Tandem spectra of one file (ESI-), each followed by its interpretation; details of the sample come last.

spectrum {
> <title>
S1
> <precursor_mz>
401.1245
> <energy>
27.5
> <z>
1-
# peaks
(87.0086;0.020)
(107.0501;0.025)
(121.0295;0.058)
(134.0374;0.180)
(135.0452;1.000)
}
C21H21O8-; most likely C21H22O8 as [M-H]-. No structure assigned. (p = 0.90).
Peaks:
  135.0452: C8H7O2-
  134.0374: C8H6O2-•
  121.0295: C7H5O2-
Chance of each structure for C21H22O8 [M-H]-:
  COC(=O)CCCOc1cc(O)c2c(c1)OC(c1ccc(OC)c(O)c1)CC2=O: 0.15
  none of these: 0.85

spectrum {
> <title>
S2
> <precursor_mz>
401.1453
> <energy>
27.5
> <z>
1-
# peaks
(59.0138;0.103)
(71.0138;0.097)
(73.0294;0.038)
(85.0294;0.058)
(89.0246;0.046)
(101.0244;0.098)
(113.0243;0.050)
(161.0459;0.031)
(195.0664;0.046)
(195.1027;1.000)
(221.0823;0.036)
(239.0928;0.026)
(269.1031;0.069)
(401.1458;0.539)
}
C18H25O10-; most likely C18H26O10 as [M-H]-. No structure assigned. (p = 0.98).
Peaks:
  401.1458: precursor
  269.1031: C13H17O6-
  195.1027: C11H15O3-
  195.0664: C10H11O4-
  113.0243: C5H5O3-
  101.0244: C4H5O3-
  89.0246: C3H5O3-
  85.0294: C4H5O2-
  71.0138: C3H3O2-
  59.0138: C2H3O2-

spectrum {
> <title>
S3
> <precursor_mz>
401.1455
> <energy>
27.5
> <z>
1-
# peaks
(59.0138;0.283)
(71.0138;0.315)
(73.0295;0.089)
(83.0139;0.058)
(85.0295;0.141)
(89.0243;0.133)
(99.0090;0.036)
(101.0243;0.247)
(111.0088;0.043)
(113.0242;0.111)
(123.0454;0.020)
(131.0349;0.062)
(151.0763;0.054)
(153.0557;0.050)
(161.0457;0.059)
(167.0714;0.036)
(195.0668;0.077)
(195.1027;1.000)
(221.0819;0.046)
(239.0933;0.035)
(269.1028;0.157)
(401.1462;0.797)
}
C18H25O10-; most likely C18H26O10 as [M-H]-. No structure assigned. (p = 0.98).
Peaks:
  401.1462: precursor
  269.1028: C13H17O6-
  221.0819: C12H13O4-
  195.1027: C11H15O3-
  195.0668: C10H11O4-
  161.0457: C6H9O5-
  153.0557: C8H9O3-
  151.0763: C9H11O2-
  131.0349: C5H7O4-
  113.0242: C5H5O3-
  111.0088: C5H3O3-
  101.0243: C4H5O3-
  89.0243: C3H5O3-
  85.0295: C4H5O2-
  83.0139: C4H3O2-
  73.0295: C3H5O2-
  71.0138: C3H3O2-
  59.0138: C2H3O2-

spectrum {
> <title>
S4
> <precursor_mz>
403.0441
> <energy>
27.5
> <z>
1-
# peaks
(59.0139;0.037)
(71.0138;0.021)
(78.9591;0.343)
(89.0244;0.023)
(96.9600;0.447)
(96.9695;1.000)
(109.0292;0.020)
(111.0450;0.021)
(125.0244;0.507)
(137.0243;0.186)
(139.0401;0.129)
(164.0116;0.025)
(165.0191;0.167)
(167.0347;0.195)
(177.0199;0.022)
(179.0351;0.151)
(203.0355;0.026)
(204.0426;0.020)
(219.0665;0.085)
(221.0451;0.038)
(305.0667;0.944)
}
Composition C15H16O11P-; not identified further. (p = 0.91).
Peaks:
  305.0667: C15H13O7- loss of H3PO4
  219.0665: C12H11O4-
  179.0351: C9H7O4-
  167.0347: C8H7O4-
  165.0191: C8H5O4-
  139.0401: C7H7O3-
  137.0243: C7H5O3-
  125.0244: C6H5O3-
  96.9695: H2O4P-
  78.9591: O3P-

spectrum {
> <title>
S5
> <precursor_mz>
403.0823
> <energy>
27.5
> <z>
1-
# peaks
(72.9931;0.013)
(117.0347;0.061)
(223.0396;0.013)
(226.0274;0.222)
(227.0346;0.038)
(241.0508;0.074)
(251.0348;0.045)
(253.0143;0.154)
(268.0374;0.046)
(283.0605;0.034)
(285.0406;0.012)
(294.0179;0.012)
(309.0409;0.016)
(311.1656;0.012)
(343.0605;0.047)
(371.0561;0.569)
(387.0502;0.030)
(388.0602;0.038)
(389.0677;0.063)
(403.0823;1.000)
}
Ion formula probably C23H15O7-. (p = 0.73).
Peaks:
  403.0823: precursor
  389.0677: C22H13O7- loss of CH2
  343.0605: C21H11O5- loss of C2H4O2
  283.0605: C16H11O5-
  241.0508: C14H9O4-
  227.0346: C13H7O4-
  117.0347: C8H5O-

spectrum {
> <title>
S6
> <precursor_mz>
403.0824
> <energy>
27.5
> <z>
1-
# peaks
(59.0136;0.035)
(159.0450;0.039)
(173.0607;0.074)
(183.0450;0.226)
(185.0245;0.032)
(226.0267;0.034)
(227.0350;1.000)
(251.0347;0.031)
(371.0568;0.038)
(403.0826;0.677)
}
Ion formula probably C23H15O7-. (p = 0.89).
Peaks:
  403.0826: precursor
  227.0350: C13H7O4-
  183.0450: C12H7O2-
  173.0607: C11H9O2-

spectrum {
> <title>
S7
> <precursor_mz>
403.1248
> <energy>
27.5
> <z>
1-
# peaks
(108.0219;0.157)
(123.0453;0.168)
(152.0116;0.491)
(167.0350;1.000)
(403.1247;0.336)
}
C17H23O11-; most likely C17H24O11 as [M-H]-. No structure assigned. Class: Tannins. (p = 0.99).
Peaks:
  403.1247: precursor
  167.0350: C8H7O4-
  152.0116: C7H4O4-•
  123.0453: C7H7O2-
  108.0219: C6H4O2-•
Chance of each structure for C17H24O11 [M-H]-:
  COc1cc(C(=O)OCC(O)COC2OC(CO)C(O)C(O)C2O)ccc1O (in silico): 0.10
  COc1cc(C(=O)OCC(CO)OC2OC(CO)C(O)C(O)C2O)ccc1O (in silico): 0.04
  none of these: 0.86

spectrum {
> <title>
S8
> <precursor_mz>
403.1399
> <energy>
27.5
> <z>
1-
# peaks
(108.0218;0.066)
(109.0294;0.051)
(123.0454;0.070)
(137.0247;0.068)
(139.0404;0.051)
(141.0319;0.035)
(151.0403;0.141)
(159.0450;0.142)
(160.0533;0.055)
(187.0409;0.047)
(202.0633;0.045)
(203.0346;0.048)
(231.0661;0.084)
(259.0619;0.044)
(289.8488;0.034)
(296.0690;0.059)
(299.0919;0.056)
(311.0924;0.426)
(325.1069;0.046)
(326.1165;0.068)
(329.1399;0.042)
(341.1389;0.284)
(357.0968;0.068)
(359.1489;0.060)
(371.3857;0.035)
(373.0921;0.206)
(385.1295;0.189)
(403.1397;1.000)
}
C21H23O8-; most likely C21H24O8 as [M-H]-. No structure assigned. (p = 0.99).
Peaks:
  403.1397: precursor
  385.1295: C21H21O7- loss of H2O
  373.0921: C19H17O8- loss of C2H6
  341.1389: C20H21O5- loss of CH2O3
  329.1399: C19H21O5- loss of C2H2O3
  326.1165: C19H18O5-•
  311.0924: C18H15O5- loss of C3H8O3
  299.0919: C17H15O5-
  296.0690: C17H12O5-•
  259.0619: C14H11O5-
  231.0661: C13H11O4-
  203.0346: C11H7O4-
  202.0633: C12H10O3-•
  187.0409: C11H7O3-
  160.0533: C10H8O2-•
  159.0450: C10H7O2-
  151.0403: C8H7O3-
  139.0404: C7H7O3-
  137.0247: C7H5O3-
  123.0454: C7H7O2-
  109.0294: C6H5O2-
  108.0218: C6H4O2-•

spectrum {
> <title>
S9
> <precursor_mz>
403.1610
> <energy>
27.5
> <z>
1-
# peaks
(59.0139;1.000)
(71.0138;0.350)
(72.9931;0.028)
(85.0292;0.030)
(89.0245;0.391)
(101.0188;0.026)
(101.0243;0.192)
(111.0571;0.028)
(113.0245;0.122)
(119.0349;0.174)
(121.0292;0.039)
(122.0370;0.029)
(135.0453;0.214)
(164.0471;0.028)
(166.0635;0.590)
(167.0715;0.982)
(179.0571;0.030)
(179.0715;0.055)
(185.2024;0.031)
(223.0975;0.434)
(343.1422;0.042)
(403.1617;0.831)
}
Composition C18H27O10-; not identified further. (p = 1.00).
Peaks:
  403.1617: precursor
  223.0975: C12H15O4-
  179.0715: C10H11O3-
  167.0715: C9H11O3-
  166.0635: C9H10O3-•
  135.0453: C8H7O2-
  119.0349: C4H7O4-
  113.0245: C5H5O3-
  101.0243: C4H5O3-
  89.0245: C3H5O3-
  71.0138: C3H3O2-
  59.0139: C2H3O2-

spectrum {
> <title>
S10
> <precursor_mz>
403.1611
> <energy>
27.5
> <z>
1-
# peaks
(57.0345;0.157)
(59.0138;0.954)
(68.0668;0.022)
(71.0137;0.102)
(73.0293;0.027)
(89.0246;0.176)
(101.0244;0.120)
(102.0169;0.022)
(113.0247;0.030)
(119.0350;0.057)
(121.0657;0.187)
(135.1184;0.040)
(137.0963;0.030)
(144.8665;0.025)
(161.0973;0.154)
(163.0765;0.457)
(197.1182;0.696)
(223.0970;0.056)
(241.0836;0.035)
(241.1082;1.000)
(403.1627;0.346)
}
Composition C18H27O10-; not identified further. (p = 1.00).
Peaks:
  403.1627: precursor
  241.1082: C12H17O5-
  223.0970: C12H15O4-
  197.1182: C11H17O3-
  163.0765: C10H11O2-
  161.0973: C11H13O-
  135.1184: C10H15-
  121.0657: C8H9O-
  119.0350: C4H7O4-
  101.0244: C4H5O3-
  89.0246: C3H5O3-
  71.0137: C3H3O2-
  59.0138: C2H3O2-
  57.0345: C3H5O-

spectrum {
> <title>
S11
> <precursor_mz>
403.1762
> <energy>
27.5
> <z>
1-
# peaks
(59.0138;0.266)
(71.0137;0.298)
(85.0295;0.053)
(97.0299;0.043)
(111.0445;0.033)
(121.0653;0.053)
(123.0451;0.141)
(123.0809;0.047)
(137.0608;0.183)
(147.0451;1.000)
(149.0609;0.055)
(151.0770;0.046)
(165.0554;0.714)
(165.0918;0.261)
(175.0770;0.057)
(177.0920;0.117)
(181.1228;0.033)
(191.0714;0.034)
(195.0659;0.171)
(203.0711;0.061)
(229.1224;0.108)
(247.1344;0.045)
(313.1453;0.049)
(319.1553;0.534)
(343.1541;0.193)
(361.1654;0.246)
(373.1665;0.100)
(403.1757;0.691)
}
Composition C22H27O7-; not identified further. (p = 1.00).
Peaks:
  403.1757: precursor
  373.1665: C21H25O6- loss of CH2O
  361.1654: C20H25O6- loss of C2H2O
  319.1553: C18H23O5- loss of C4H4O2
  313.1453: C19H21O4- loss of C3H6O3
  247.1344: C15H19O3-
  203.0711: C12H11O3-
  195.0659: C10H11O4-
  177.0920: C11H13O2-
  175.0770: C11H11O2-
  165.0918: C10H13O2-
  165.0554: C9H9O3-
  151.0770: C9H11O2-
  149.0609: C9H9O2-
  147.0451: C9H7O2-
  137.0608: C8H9O2-
  123.0809: C8H11O-
  123.0451: C7H7O2-
  121.0653: C8H9O-
  97.0299: C5H5O2-
  85.0295: C4H5O2-
  71.0137: C3H3O2-
  59.0138: C2H3O2-

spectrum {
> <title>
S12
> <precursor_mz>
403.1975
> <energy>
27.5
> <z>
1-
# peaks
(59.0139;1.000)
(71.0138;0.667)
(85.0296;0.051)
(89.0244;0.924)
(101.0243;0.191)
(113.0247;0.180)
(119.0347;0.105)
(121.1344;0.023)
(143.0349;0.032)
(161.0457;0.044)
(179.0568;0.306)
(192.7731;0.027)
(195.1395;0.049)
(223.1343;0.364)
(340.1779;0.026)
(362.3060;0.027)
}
Composition C19H31O9-; not identified further. (p = 1.00).
Peaks:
  223.1343: C13H19O3-
  195.1395: C12H19O2-
  179.0568: C6H11O6-
  161.0457: C6H9O5-
  119.0347: C4H7O4-
  113.0247: C5H5O3-
  101.0243: C4H5O3-
  89.0244: C3H5O3-
  85.0296: C4H5O2-
  71.0138: C3H3O2-
  59.0139: C2H3O2-

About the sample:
Source given for the study: Taxus wallichiana var. chinensis
Instrument: Q Exactive
Study: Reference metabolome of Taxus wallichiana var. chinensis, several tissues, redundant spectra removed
